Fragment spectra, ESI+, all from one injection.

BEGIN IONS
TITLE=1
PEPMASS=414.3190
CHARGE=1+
57.0695 6 C4H9+
71.0851 28 C5H11+
85.1007 25 C6H13+
89.0592 45
107.0697 5 C4H11O3+
121.0643 57 C8H9O+
133.0854 42
139.0746 5 C8H11O2+
147.0800 8 C10H11O+
151.0957 3
165.0905 76 C10H13O2+
177.1113 8
183.1016 6 C10H15O3+
209.1165 25 C12H17O3+
227.1274 6 C12H19O4+
247.2048 14
271.1531 100 C14H23O5+
291.2310 20
END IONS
Ion formula C23H44NO5+; adduct and structure open. Observed at 19.2 min.

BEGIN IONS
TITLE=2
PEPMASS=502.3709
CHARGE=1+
71.0852 20 C5H11+
85.1008 15 C6H13+
89.0592 95
107.0699 7 C4H11O3+
121.0644 56 C8H9O+
133.0855 100
135.0800 15 C9H11O+
147.0799 19 C10H11O+
149.0956 28 C10H13O+
163.1113 28 C11H15O+
165.0905 69 C10H13O2+
177.1118 22
177.1267 6 C12H17O+
209.1165 28 C12H17O3+
247.2052 18 C17H27O+
271.1531 6 C14H23O5+
291.2310 69
359.2055 22 C18H31O7+
END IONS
Ion formula C27H52NO7+; adduct and structure open. Class: Benzene and substituted derivatives. Observed at 19.3 min.

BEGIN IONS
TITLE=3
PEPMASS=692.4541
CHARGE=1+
57.0695 4
59.0488 5 C3H7O+
87.0436 6 C4H7O2+
89.0591 6 C4H9O2+
103.0385 3
117.0542 100 C5H9O3+
121.0643 6 C8H9O+
131.0694 3
133.0854 6 C6H13O3+
147.0801 6 C10H11O+
161.0805 13 C7H13O4+
163.1106 2
165.0905 8 C10H13O2+
191.1056 2
209.1166 4
233.1893 21 C16H25O+
259.2052 3
277.2153 32 C18H29O2+
END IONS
C35H66NO12+; most likely C35H62O12 as [M+NH4]+. No structure assigned. Class: Benzene and substituted derivatives. Observed at 19.3 min.
Structure candidates for C35H62O12 [M+NH4]+, most likely first: COC(=O)COCCOCCOCCOCCOCCOCCOCCOCCOCCOc1ccc(C(C)(C)CC(C)(C)C)cc1 (in silico) 0.20; CCCCCCCCc1ccc(OCCOCCOCCOCCOCCOCCOCCOCCOCCOCC(=O)OC)cc1 0.06; other 0.74

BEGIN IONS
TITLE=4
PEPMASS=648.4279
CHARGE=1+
57.0696 3
59.0487 4 C3H7O+
87.0436 6 C4H7O2+
89.0592 5 C4H9O2+
117.0541 100 C5H9O3+
121.0643 6 C8H9O+
131.0697 2
133.0854 4 C6H13O3+
147.0800 6 C10H11O+
149.0956 2
161.0804 14 C7H13O4+
165.0905 9 C10H13O2+
209.1164 3
233.1892 21 C16H25O+
259.2050 3
277.2152 31 C18H29O2+
END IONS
C33H62NO11+; most likely C33H58O11 as [M+NH4]+. No structure assigned. Class: Benzene and substituted derivatives. Observed at 19.3 min.
Structure candidates for C33H58O11 [M+NH4]+, most likely first: COC(=O)COCCOCCOCCOCCOCCOCCOCCOCCOc1ccc(C(C)(C)CC(C)(C)C)cc1 (in silico) 0.19; CCCCCCCCc1ccc(OCCOCCOCCOCCOCCOCCOCCOCCOCC(=O)OC)cc1 0.04; other 0.77

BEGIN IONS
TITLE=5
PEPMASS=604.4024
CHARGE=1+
57.0696 4 C4H9+
59.0488 4 C3H7O+
87.0436 5 C4H7O2+
89.0593 3
117.0542 100 C5H9O3+
121.0644 7 C8H9O+
131.0696 2
133.0856 5 C6H13O3+
147.0799 6 C10H11O+
161.0804 13 C7H13O4+
165.0905 12 C10H13O2+
191.1064 2
209.1164 4
233.1894 18 C16H25O+
259.2062 2
277.2154 33 C18H29O2+
END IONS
C31H58NO10+; most likely C31H54O10 as [M+NH4]+. No structure assigned. Class: Benzene and substituted derivatives. Observed at 19.4 min.
Structure candidates for C31H54O10 [M+NH4]+, most likely first: COC(=O)COCCOCCOCCOCCOCCOCCOCCOc1ccc(C(C)(C)CC(C)(C)C)cc1 (in silico) 0.17; CCCCCCCCc1ccc(OCCOCCOCCOCCOCCOCCOCCOCC(=O)OC)cc1 0.10; other 0.73

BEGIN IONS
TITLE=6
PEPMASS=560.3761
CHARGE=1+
57.0695 5 C4H9+
59.0487 4 C3H7O+
87.0434 6 C4H7O2+
89.0594 4
117.0541 100 C5H9O3+
121.0643 10 C8H9O+
131.0699 3
133.0853 3
147.0800 5 C10H11O+
149.0959 2
161.0804 13 C7H13O4+
165.0905 12 C10H13O2+
175.0957 2
209.1164 4
233.1890 22 C16H25O+
277.2151 32 C18H29O2+
END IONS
C29H54NO9+; most likely C29H50O9 as [M+NH4]+. No structure assigned. Class: Benzene and substituted derivatives. Observed at 19.4 min.
Structure candidates for C29H50O9 [M+NH4]+, most likely first: COC(=O)COCCOCCOCCOCCOCCOCCOc1ccc(C(C)(C)CC(C)(C)C)cc1 (in silico) 0.22; CCCCCCCCc1ccc(OCCOCCOCCOCCOCCOCCOCC(=O)OC)cc1 0.04; other 0.74

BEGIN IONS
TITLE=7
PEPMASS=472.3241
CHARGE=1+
57.0696 4
59.0489 4
87.0436 3
89.0594 2
117.0542 100 C5H9O3+
121.0644 11 C8H9O+
133.0856 2
135.0801 2
147.0802 4 C10H11O+
161.0805 10 C7H13O4+
165.0907 17 C10H13O2+
197.1166 6 C11H17O3+
209.1168 9 C12H17O3+
233.1893 15 C16H25O+
277.2154 18 C18H29O2+
343.1743 3
361.1837 3
END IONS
C25H46NO7+; most likely C25H42O7 as [M+NH4]+. No structure assigned. Class: Benzene and substituted derivatives. Observed at 19.5 min.
Structure candidates for C25H42O7 [M+NH4]+, most likely first: COC(=O)COCCOCCOCCOCCOc1ccc(C(C)(C)CC(C)(C)C)cc1 (in silico) 0.21; CCCCCCCCc1ccc(OCCOCCOCCOCCOCC(=O)OC)cc1 0.04; other 0.75

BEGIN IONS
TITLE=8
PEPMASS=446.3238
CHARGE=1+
97.1007 7 C7H13+
175.1477 4 C13H19+
179.1061 17 C11H15O2+
180.1095 12
201.1268 5 C14H17O+
219.1372 12 C14H19O2+
269.1897 6 C19H25O+
281.1881 3
299.1987 3
313.2149 5 C21H29O2+
315.1951 5 C20H27O3+
327.2311 3
329.2102 3
341.2104 6
365.2833 6 C26H37O+ (CH7NO3 lost)
383.2935 8 C26H39O2+ (CH5NO2 lost)
393.2780 14 C27H37O2+ (2 H2O + NH3 lost)
411.2881 100 C27H39O3+ (H2O + NH3 lost)
END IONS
C27H44NO4+; most likely C27H40O4 as [M+NH4]+. No structure assigned. Observed at 19.7 min.

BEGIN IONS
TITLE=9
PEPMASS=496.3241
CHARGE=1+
95.0851 30 C7H11+
118.0494 36 C4H8NO3+
121.1008 36 C9H13+
135.1165 39 C10H15+
149.0957 35 C10H13O+
153.1269 54 C10H17O+
161.1321 55 C12H17+
168.0649 31 C8H10NO3+
185.1319 28 C14H17+
199.1473 33 C15H19+
283.2408 48 C21H31+
299.1847 31 C16H27O5+
325.2519 39
343.2621 100 C23H35O2+
361.2728 45 C23H37O3+
418.2946 28 C25H40NO4+ (C2H6O3 lost)
436.3047 28 C25H42NO5+ (C2H4O2 lost)
460.3047 28 C27H42NO5+ (2 H2O lost)
END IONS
Ion formula C27H46NO7+; adduct and structure open. Observed at 19.7 min.

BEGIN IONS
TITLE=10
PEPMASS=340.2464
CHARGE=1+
57.0695 14 C4H9+
59.0491 3
117.0542 100 C5H9O3+
151.0749 40 C9H11O2+
209.1637 3
211.0959 63 C11H15O4+
227.1755 2
309.1508 3
322.2476 18
END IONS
C19H34NO4+; most likely C19H30O4 as [M+NH4]+. No structure assigned. Class: Benzene and substituted derivatives. Observed at 19.7 min.
Structure candidates for C19H30O4 [M+NH4]+, most likely first: COC(=O)COCCOc1ccc(C(C)(C)CC(C)(C)C)cc1 (in silico) 0.07; methyl 2-[2-[4-(2-methylheptan-2-yl)phenoxy]ethoxy]acetate, CCCCCC(C)(C)c1ccc(OCCOCC(=O)OC)cc1 0.03; other 0.90

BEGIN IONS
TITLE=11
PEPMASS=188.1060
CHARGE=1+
118.0646 3
140.0615 3
160.1116 100 C11H14N+ (CO lost)
168.0565 7
188.1060 22 C12H14NO+ precursor
END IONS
Ion formula C12H14NO+; adduct and structure open. Observed at 20.0 min.

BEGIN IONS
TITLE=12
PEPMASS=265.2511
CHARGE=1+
69.0694 5 C5H9+
81.0694 7 C6H9+
83.0851 10 C6H11+
95.0851 12 C7H11+
97.1007 14 C7H13+
109.1007 10 C8H13+
111.1163 9 C8H15+
121.1008 8 C9H13+
123.1165 5 C9H15+
135.1165 10 C10H15+
137.1320 4 C10H17+
149.1321 9 C11H17+
151.1477 4 C11H19+
163.1476 5 C12H19+
177.1632 4 C13H21+ (C5H12O lost)
191.1788 4 C14H23+ (C4H10O lost)
247.2412 29 C18H31+ (H2O lost)
265.2517 100 C18H33O+ precursor
END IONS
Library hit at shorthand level: FA 18:1 | C18H34O2 | [M+H-H2O]+. Compound class: fatty acid. Observed at 20.4 min.

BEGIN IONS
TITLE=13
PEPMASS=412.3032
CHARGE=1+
57.0695 2
59.0487 3
71.0851 13 C5H11+
85.1006 17 C6H13+
117.0540 100 C5H9O3+
121.0642 6 C8H9O+
133.0642 7 C9H9O+
135.0799 4 C9H11O+
149.0592 2
149.0955 14 C10H13O+
161.0803 2
165.0904 4 C10H13O2+
177.0903 21 C11H13O2+
255.1217 29 C13H19O5+
261.2208 4 C18H29O+
END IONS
Ion formula C23H42NO5+; adduct and structure open. Observed at 20.4 min.

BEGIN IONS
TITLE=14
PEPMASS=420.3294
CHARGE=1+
57.0695 2
171.1373 100 C10H19O2+
214.0826 2
402.2875 2
413.1397 2
END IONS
Ion formula C22H46NO6+; adduct and structure open. Observed at 20.6 min.

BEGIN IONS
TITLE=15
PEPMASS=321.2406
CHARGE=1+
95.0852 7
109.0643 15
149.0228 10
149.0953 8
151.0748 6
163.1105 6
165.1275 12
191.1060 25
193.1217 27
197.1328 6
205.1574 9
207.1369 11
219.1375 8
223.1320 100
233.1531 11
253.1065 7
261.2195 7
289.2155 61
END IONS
No annotation. Observed at 20.7 min.

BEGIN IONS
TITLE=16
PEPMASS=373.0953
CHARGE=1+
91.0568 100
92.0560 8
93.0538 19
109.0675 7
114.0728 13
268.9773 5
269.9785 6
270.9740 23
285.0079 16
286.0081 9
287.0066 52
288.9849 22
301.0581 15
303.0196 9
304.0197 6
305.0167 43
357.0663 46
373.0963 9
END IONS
Not annotated. Observed at 20.9 min.

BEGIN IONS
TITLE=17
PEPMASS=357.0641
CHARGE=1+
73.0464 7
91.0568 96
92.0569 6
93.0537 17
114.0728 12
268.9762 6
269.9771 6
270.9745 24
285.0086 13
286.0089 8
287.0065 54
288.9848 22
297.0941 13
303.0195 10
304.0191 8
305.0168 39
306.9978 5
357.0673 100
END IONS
Unassigned. Observed at 20.9 min.

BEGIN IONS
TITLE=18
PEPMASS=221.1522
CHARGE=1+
107.0847 1 C8H11+
135.0801 1 C9H11O+ (C5H10O lost)
147.0796 1 C10H11O+ (C4H10O lost)
153.0904 6 C9H13O2+ (C5H8 lost)
161.1316 1 C12H17+ (C2H4O2 lost)
163.1106 1 C11H15O+ (C3H6O lost)
165.0904 9 C10H13O2+ (C4H8 lost)
179.1055 1 C11H15O2+ (C3H6 lost)
179.1423 2 C12H19O+ (C2H2O lost)
185.1331 1
187.0541 1
193.1579 11 C13H21O+ (CO lost)
197.0370 1
201.0327 1
203.1422 4 C14H19O+ (H2O lost)
211.0538 2
215.0483 2
221.1523 100 C14H21O2+ precursor
END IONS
Ion formula C14H21O2+; adduct and structure open. Observed at 21.0 min.

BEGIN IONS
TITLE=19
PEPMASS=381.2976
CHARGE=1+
69.0697 40 C5H9+
81.0696 50 C6H9+
83.0851 75 C6H11+
93.0695 22 C7H9+
95.0849 100 C7H11+
97.1004 77 C7H13+
109.1007 58 C8H13+
111.1162 36 C8H15+
121.1004 67 C9H13+
123.1164 38 C9H15+
135.1161 50 C10H15+
137.1321 33 C10H17+
149.1320 55 C11H17+
163.1469 26 C12H19+
173.1322 21 C13H17+
239.1430 23
247.2408 40 C18H31+
265.2513 78 C18H33O+
END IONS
Ion formula C23H41O4+; adduct and structure open. Class: Glycerolipids. Observed at 21.2 min.

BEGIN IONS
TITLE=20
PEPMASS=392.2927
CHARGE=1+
149.0226 2
173.1193 1
263.1421 1
280.1684 30 C19H22NO+
336.2307 51 C23H30NO+ (C4H8 lost)
392.2932 100 C27H38NO+ precursor
END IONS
C27H38NO+; most likely C27H37NO as [M+H]+. No structure assigned. Observed at 21.5 min.

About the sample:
Source given for the study: environmental samples
Mass spectrometer: LTQ Orbitrap Elite
Study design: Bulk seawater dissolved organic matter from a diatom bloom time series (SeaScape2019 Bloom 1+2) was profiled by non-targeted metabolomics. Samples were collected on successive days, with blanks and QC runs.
This injection: extract: solid phase extraction, PPL 200 mg; material: bulk seawater dissolved organic matter
Title: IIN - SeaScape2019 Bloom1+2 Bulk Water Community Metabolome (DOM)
